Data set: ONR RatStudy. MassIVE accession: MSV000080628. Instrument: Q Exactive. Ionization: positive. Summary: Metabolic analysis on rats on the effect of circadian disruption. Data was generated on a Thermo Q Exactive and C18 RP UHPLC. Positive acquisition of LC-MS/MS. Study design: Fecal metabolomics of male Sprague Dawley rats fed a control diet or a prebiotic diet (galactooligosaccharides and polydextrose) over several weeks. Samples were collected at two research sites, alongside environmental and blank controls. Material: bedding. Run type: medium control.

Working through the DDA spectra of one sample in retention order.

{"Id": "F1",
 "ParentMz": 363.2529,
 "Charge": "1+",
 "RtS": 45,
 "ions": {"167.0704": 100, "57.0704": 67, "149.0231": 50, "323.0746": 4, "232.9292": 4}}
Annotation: The ion is C22H35O4+.
Structure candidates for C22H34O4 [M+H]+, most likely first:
14% Diisoheptyl phthalate, CC(C)CCCCOC(=O)c1ccccc1C(=O)OCCCCC(C)C
10% Diheptyl phthalate, CCCCCCCOC(=O)c1ccccc1C(=O)OCCCCCCC
76% something else

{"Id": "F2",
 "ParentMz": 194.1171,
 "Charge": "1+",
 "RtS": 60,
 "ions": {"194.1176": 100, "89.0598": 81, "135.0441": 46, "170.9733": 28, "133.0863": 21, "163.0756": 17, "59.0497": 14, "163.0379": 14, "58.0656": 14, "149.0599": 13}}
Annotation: Main product ions: 163.0756 C10H11O2+, 135.0441 C8H7O2+, 59.0497 C3H7O+, 58.0656 C3H8N+. The ion is C11H16NO2+.

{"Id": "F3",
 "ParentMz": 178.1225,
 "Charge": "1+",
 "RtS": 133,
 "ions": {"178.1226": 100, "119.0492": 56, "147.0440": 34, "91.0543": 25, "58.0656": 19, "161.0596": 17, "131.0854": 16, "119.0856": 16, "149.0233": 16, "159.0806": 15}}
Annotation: The ion is C11H16NO+.
Structure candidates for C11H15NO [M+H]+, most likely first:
9% MMAI, COc1cc2c(cc1C)CC(N)C2
8% NCC1c2occc2CCC12CC2
3% NCC1CCc2occc2C12CC2
80% something else

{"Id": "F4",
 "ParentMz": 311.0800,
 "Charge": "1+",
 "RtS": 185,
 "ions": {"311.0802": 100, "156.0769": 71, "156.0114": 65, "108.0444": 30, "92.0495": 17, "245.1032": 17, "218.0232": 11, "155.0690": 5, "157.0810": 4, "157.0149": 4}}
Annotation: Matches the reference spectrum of Sulfadimethoxine. Formula C12H14N4O4S, ion [M+H]+, structure COc1cc(NS(=O)(=O)c2ccc(N)cc2)nc(OC)n1. Could also be Sulfadoxine (COc1ncnc(NS(=O)(=O)c2ccc(N)cc2)c1OC). Belongs to Benzenoids / Benzene and substituted derivatives.

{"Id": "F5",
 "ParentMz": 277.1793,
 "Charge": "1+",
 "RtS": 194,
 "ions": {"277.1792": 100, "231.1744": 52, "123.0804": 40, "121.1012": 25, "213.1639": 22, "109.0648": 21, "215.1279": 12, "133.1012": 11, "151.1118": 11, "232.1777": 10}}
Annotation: The ion is C17H25O3+.

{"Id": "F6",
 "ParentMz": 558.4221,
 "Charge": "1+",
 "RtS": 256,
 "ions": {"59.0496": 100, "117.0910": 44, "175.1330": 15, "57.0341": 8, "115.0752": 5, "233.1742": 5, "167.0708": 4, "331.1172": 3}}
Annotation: Main product ions: 175.1330 C9H19O3+, 117.0910 C6H13O2+, 59.0496 C3H7O+. C27H56O10, seen as [M+NH4]+; assigned to PPG (9), CC(O)COC(C)COC(C)COC(C)COC(C)COC(C)COC(C)COC(C)COC(C)CO. Likely class: Organooxygen compounds.
Structure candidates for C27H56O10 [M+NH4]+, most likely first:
97% PPG (9), CC(O)COC(C)COC(C)COC(C)COC(C)COC(C)COC(C)COC(C)COC(C)CO
3% something else
